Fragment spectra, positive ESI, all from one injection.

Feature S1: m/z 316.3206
81.070:1 83.086:1 85.101:3[C6H13+] 88.076:14 95.086:1[C7H11+] 106.086:27 107.090:1 109.101:1 117.055:6 118.058:1 255.232:1 283.227:1 298.308:1 316.321:100[C19H42NO2+ (precursor)]
Call: The ion is C19H42NO2+. Elutes at 349 s.

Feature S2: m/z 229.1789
81.070:6[C6H9+] 83.086:6[C6H11+] 85.065:3 91.054:3 93.070:3 95.086:8[C7H11+] 99.008:3 109.101:100[C8H13+] 110.104:10 111.080:4 119.086:7[C9H11+] 137.096:6 151.039:2 155.107:15[C9H15O2+] 159.117:4 173.117:50[C9H17O3+] 174.121:6 178.059:2
Call: Likely formula C13H24O3 ([M+H]+, ion C13H25O3+). Class: Fatty Acyls. Elutes at 350 s.
Structure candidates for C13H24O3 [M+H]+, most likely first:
  butyl 9-oxononanoate, CCCCOC(=O)CCCCCCCC=O: 0.15
  butyl 8-oxononanoate, CCCCOC(=O)CCCCCCC(C)=O: 0.05
  other: 0.80

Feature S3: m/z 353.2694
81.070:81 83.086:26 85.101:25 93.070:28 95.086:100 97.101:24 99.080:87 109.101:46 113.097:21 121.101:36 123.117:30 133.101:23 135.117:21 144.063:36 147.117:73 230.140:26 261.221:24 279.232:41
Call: No confident match or formula. Elutes at 351 s.

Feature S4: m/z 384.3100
81.070:5[C6H9+] 83.085:3 84.081:25[C5H10N+] 85.028:100[C4H5O2+] 86.032:5 95.086:4[C7H11+] 97.065:2 109.101:3 120.057:4 121.101:3 123.117:5 130.086:5[C6H12NO2+] 144.102:4[C7H14NO2+] 317.206:8 322.310:3 325.237:5[C19H33O4+] 368.353:3 384.312:56[C22H42NO4+ (precursor)]
Call: Level 3: CAR 15:1 | C22H41NO4 | [M+H]+. The chain is known only by its carbons and double bonds. Elutes at 352 s.

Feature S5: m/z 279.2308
81.070:97[C6H9+] 83.086:18[C6H11+] 93.070:16[C7H9+] 95.086:100[C7H11+] 97.101:16[C7H13+] 107.086:30[C8H11+] 109.101:65[C8H13+] 119.085:18[C9H11+] 121.101:24 123.117:31 133.065:12[C9H9O+] 135.080:20[C9H11O+] 135.117:15 137.132:14[C10H17+] 147.117:12[C11H15+] 149.023:19 243.210:17[C18H27+] 261.221:16[C18H29O+]
Call: The ion is C18H31O2+. Elutes at 353 s.

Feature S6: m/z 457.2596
91.055:2 107.086:11[C8H11+] 111.045:3 119.086:49[C9H11+] 120.090:4 121.101:6 129.056:3 133.066:3 133.101:39[C10H13+] 134.105:4 135.080:24[C9H11O+] 136.086:3 159.117:7[C12H15+] 161.133:100[C12H17+] 162.136:14 175.115:3 177.130:3 447.356:3
Call: Ion formula probably C27H37O6+. Another ion of the same compound would help confirm this. Elutes at 354 s.

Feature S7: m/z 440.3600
85.101:26[C6H13+] 89.060:100[C4H9O2+] 99.008:3 119.087:8 133.086:51[C6H13O3+] 141.166:5 177.112:20[C8H17O4+] 180.982:5 198.991:14 226.180:10[C13H24NO2+] 226.256:6 229.216:8[C14H29O2+] 283.175:18[C12H27O7+] 377.144:8 395.161:4 399.202:6 423.331:19[C22H47O7+] 424.343:7
Call: Likely formula C22H46O7 ([M+NH4]+, ion C22H50NO7+). Elutes at 355 s.
Structure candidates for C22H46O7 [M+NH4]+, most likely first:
  CCCCCCCCCCOCCOCCOCCOCCOCCOCCO: 0.45
  CC(C)CCCCCCCOCCOCCOCCOCCOCCOCCO: 0.06
  other: 0.49

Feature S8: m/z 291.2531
81.070:9[C6H9+] 83.086:5[C6H11+] 85.101:23[C6H13+] 89.060:100 90.064:4 93.071:4 95.086:8[C7H11+] 107.070:7[C4H11O3+] 109.101:6[C8H13+] 121.103:6 123.118:5 133.086:18 135.118:4 151.097:27[C6H15O4+] 161.060:22 162.065:4 179.073:8 275.203:4
Call: Likely formula C16H34O4 ([M+H]+, ion C16H35O4+). Elutes at 356 s.
Structure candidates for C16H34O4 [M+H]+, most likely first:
  2-[2-(2-decoxyethoxy)ethoxy]ethanol, CCCCCCCCCCOCCOCCOCCO: 0.30
  2-[2-[2-(8-methylnonoxy)ethoxy]ethoxy]ethanol, CC(C)CCCCCCCOCCOCCOCCO: 0.16
  2-[2-[2-(7-methylnonoxy)ethoxy]ethoxy]ethanol, CCC(C)CCCCCCOCCOCCOCCO: 0.06
  2-[2-[2-(3-methylnonoxy)ethoxy]ethoxy]ethanol, CCCCCCC(C)CCOCCOCCOCCO: 0.06
  other: 0.42

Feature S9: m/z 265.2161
81.070:21[C6H9+] 85.065:48[C5H9O+] 89.060:24 93.070:13[C7H9+] 95.085:22[C7H11+] 98.984:12 107.070:32 109.101:12[C8H13+] 111.081:18[C7H11O+] 121.101:18 135.117:14 147.117:100[C11H15+] 148.120:15 167.143:23[C11H19O+] 173.132:17 229.195:26[C17H25+] 247.209:16 265.216:32[C17H29O2+ (precursor)]
Call: The ion is C17H29O2+. Elutes at 357 s.

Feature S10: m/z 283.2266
81.070:35[C6H9+] 83.086:26[C6H11+] 85.065:56[C5H9O+] 88.076:22 95.086:41[C7H11+] 97.101:19[C7H13+] 107.086:17[C8H11+] 109.101:24[C8H13+] 111.081:16[C7H11O+] 121.101:19 135.117:22 147.117:100[C11H15+] 167.143:16[C11H19O+] 173.133:17 229.195:17[C17H25+] 247.206:18[C17H27O+] 265.216:61[C17H29O2+] 266.221:17
Call: The ion is C17H31O3+. Elutes at 357 s.

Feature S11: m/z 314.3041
79.054:3 81.070:7[C6H9+] 83.086:6[C6H11+] 88.076:5[C4H10NO+] 93.070:3 95.086:9[C7H11+] 97.101:4[C7H13+] 106.086:4[C4H12NO2+] 109.101:5[C8H13+] 121.101:3 254.284:4[C17H36N+] 266.284:13[C18H36N+] 267.288:4 278.284:10[C19H36N+] 296.294:100[C19H38NO+] 297.298:28 298.307:4 314.305:8[C19H40NO2+ (precursor)]
Call: Likely formula C19H39NO2 ([M+H]+, ion C19H40NO2+). Elutes at 360 s.

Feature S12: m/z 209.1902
81.070:37[C6H9+] 83.086:21[C6H11+] 93.070:24[C7H9+] 95.086:54[C7H11+] 105.070:34[C8H9+] 107.086:100[C8H11+] 109.101:47[C8H13+] 111.081:19[C7H11O+] 119.086:23 121.101:69 133.101:23 135.117:80 149.012:59 167.025:18 175.148:69[C13H19+] 191.179:42[C14H23+] 193.159:38[C13H21O+] 209.190:37[C14H25O+ (precursor)]
Call: The ion is C14H25O+. Elutes at 361 s.

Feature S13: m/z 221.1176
116.053:38 119.049:6[C8H7O+] 133.101:4[C10H13+] 137.060:15[C8H9O2+] 151.076:5[C9H11O2+] 161.096:100[C11H13O+] 162.100:13 165.055:83[C9H9O3+] 166.058:10 172.116:42 175.112:24[C12H15O+] 178.123:4 179.107:64[C11H15O2+] 180.110:11 193.123:5[C12H17O2+] 203.107:22[C13H15O2+] 204.110:4 221.118:85[C13H17O3+ (precursor)]
Call: The ion is C13H17O3+. Elutes at 364 s.

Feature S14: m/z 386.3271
81.070:8[C6H9+] 83.086:4[C6H11+] 85.029:33[C4H5O2+] 88.076:8[C4H10NO+] 95.086:8[C7H11+] 114.092:9[C6H12NO+] 121.101:8 123.117:6 129.091:48[C7H13O2+] 132.102:100[C6H14NO2+] 133.106:7 150.115:4 269.247:5[C17H33O2+] 281.247:21[C18H33O2+] 282.252:5 283.157:6 284.161:7 386.327:68[C22H44NO4+ (precursor)]
Call: The ion is C22H44NO4+. Class: Fatty Acyls. Elutes at 364 s.

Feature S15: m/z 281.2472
81.070:89[C6H9+] 83.086:100[C6H11+] 93.070:34[C7H9+] 95.086:96[C7H11+] 97.101:99[C7H13+] 107.086:42[C8H11+] 109.101:67[C8H13+] 111.117:41[C8H15+] 119.085:29[C9H11+] 121.101:66 123.117:31 133.101:37[C10H13+] 135.117:51 147.117:33[C11H15+] 149.133:42[C11H17+] 161.133:27 245.226:53[C18H29+] 263.237:44[C18H31O+]
Call: The ion is C18H33O2+. Class: Fatty Acyls. Elutes at 366 s.

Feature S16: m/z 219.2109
79.054:13[C6H7+] 81.070:52[C6H9+] 93.070:31[C7H9+] 95.086:42[C7H11+] 107.086:36[C8H11+] 109.101:24[C8H13+] 121.101:52 123.117:17 135.117:59 149.133:44[C11H17+] 161.096:28 163.148:28[C12H19+] 164.987:11 165.055:18 177.164:12[C13H21+] 179.107:16 203.143:12 219.211:100[C16H27+ (precursor)]
Call: The ion is C16H27+. Elutes at 367 s.

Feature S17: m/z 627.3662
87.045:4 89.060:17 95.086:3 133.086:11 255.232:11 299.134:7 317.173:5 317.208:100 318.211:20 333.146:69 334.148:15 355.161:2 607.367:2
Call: No annotation. Elutes at 367 s.

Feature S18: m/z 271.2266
81.070:60[C6H9+] 83.086:40[C6H11+] 85.101:43[C6H13+] 90.055:27 95.086:82[C7H11+] 97.101:44[C7H13+] 109.101:82[C8H13+] 111.117:21[C8H15+] 121.101:18 123.117:32 127.112:99[C8H15O+] 133.101:18[C10H13+] 217.195:44[C16H25+] 235.206:29[C16H27O+] 244.263:50 253.216:18[C16H29O2+] 254.248:24 271.226:100[C16H31O3+ (precursor)]
Call: The ion is C16H31O3+. Elutes at 367 s.

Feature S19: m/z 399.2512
83.086:26[C6H11+] 84.089:2 85.029:11 98.984:17[H4O4P+] 101.096:38[C6H13O+] 102.100:3 125.000:6[C2H6O4P+] 143.010:15[C2H8O5P+] 199.073:100[C6H16O5P+] 200.076:8 243.099:3[C8H20O6P+] 296.294:3 299.161:37[C12H28O6P+] 300.165:6 399.251:6[C18H40O7P+ (precursor)]
Call: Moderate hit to Tri(butoxyethyl)phosphate, CCCCOCCOP(=O)(OCCOCCCC)OCCOCCCC; C18H39O7P as [M+H]+. The formula is firmer than the structure. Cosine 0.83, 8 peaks. Elutes at 368 s.

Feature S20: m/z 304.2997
91.054:48[C7H7+] 92.058:4 212.237:27[C14H30N+] 213.241:5 304.299:100[C21H38N+ (precursor)]
Call: [M]+ of C21H38N: Benzododecinium, CCCCCCCCCCCC[N+](C)(C)Cc1ccccc1, or an isomer much like it. Elutes at 368 s.
Structure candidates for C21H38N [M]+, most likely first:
  Benzododecinium, CCCCCCCCCCCC[N+](C)(C)Cc1ccccc1: 0.97
  other: 0.03

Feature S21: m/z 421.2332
120.966:1 141.089:2[C6H14NaO2+] 146.982:35[C2H5NaO4P+] 147.985:1 203.044:6[C6H13NaO4P+] 221.055:12[C6H15NaO5P+] 241.216:1 321.143:32[C12H27NaO6P+] 322.147:5 355.149:2 399.139:8 400.142:1 421.233:100[C18H39NaO7P+ (precursor)]
Call: Likely formula C18H39O7P ([M+Na]+, ion C18H39NaO7P+). Elutes at 368 s.
Structure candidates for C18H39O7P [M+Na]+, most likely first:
  Tri(butoxyethyl)phosphate, CCCCOCCOP(=O)(OCCOCCCC)OCCOCCCC: 0.17
  other: 0.83

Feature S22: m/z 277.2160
79.054:3 81.070:5[C6H9+] 85.101:8[C6H13+] 93.070:5[C7H9+] 95.086:5[C7H11+] 107.086:4 113.096:9[C7H13O+] 119.086:3 121.101:4 131.086:4 135.117:3 147.117:3 149.096:4[C10H13O+] 179.107:14[C11H15O2+] 235.169:100[C15H23O2+] 236.173:21 259.206:3 277.215:9[C18H29O2+ (precursor)]
Call: The ion is C18H29O2+. Elutes at 369 s.

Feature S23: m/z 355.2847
81.070:85[C6H9+] 83.086:96[C6H11+] 93.070:26[C7H9+] 95.086:100[C7H11+] 97.101:95[C7H13+] 99.080:61[C6H11O+] 109.101:68[C8H13+] 111.117:44[C8H15+] 121.101:63 123.117:38 135.117:43 149.133:32[C11H17+] 247.243:34[C18H31+] 263.237:24[C18H31O+] 265.252:41[C18H33O+] 299.258:46[C18H35O3+] 339.289:40 355.285:90[C21H39O4+ (precursor)]
Call: The ion is C21H39O4+. Elutes at 370 s.

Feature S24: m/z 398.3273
83.086:4[C6H11+] 85.029:100[C4H5O2+] 86.032:5 101.096:4 119.086:12[C9H11+] 120.089:5 144.102:3 199.073:11 237.221:2 296.294:4[C19H38NO+] 299.161:5 339.253:5[C20H35O4+] 398.327:53[C23H44NO4+ (precursor)]
Call: Lipid: CAR 16:1 (C23H43NO4, [M+H]+). Elutes at 372 s.

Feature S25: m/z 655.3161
83.049:69[C5H7O+] 89.060:10 175.016:31 181.026:80 227.047:38 257.058:14 283.109:22 313.119:100 314.122:18 369.183:54 370.187:13 385.180:15 487.128:21[C23H16FN8O4+] 543.191:83[C27H24FN8O4+] 544.195:26 599.254:88[C31H32FN8O4+] 600.258:40 655.316:75[C35H40FN8O4+ (precursor)]
Call: Best formula C35H39FN8O4 as [M+H]+; not identified further. Elutes at 373 s.

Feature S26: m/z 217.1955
81.070:17[C6H9+] 91.054:12[C7H7+] 93.070:14[C7H9+] 95.086:25[C7H11+] 107.086:12[C8H11+] 109.101:17[C8H13+] 119.086:21[C9H11+] 121.101:28 123.118:11 133.101:27[C10H13+] 135.117:32 147.117:25[C11H15+] 161.132:27[C12H17+] 164.096:11 173.101:28 175.149:12[C13H19+] 182.107:27 217.195:100[C16H25+ (precursor)]
Call: The ion is C16H25+. Elutes at 375 s.

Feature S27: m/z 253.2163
81.070:76[C6H9+] 83.086:25[C6H11+] 93.070:15[C7H9+] 95.086:100[C7H11+] 97.101:24[C7H13+] 109.101:65[C8H13+] 111.117:14[C8H15+] 121.101:21 123.117:28 127.112:13 133.101:13[C10H13+] 135.117:17 137.132:15[C10H17+] 177.164:11[C13H21+] 207.211:19 217.195:34[C16H25+] 235.206:37[C16H27O+] 253.216:14[C16H29O2+ (precursor)]
Call: Level 3: related to FA 20:2, with -C4H8 (-56.0626 Da). 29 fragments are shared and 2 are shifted. Formula C16H28O2, [M+H]+. Likely change: C4H8 fewer (shorter chain). The link is tentative. Elutes at 376 s.

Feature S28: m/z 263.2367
81.070:68[C6H9+] 93.070:20[C7H9+] 95.086:67[C7H11+] 107.086:22[C8H11+] 109.101:48[C8H13+] 119.086:23[C9H11+] 121.101:28 123.117:27 133.101:29[C10H13+] 135.117:23 147.117:25[C11H15+] 149.133:20[C11H17+] 161.133:24[C12H17+] 163.148:14[C12H19+] 165.164:16[C12H21+] 245.226:76[C18H29+] 246.230:18 263.237:100[C18H31O+ (precursor)]
Call: The ion is C18H31O+. May be an in-source fragment. Elutes at 378 s.

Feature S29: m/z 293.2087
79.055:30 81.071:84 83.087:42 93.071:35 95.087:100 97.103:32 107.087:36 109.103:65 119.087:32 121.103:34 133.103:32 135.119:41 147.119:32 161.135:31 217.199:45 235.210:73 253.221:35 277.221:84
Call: Not annotated. Elutes at 381 s.

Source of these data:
The study covers: Homo sapiens, Propionibacterium acnes
Acquired on: Q Exactive
Preparation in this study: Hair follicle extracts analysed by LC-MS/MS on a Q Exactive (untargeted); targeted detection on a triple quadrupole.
Project: hair follicles propimycin detection
Tags: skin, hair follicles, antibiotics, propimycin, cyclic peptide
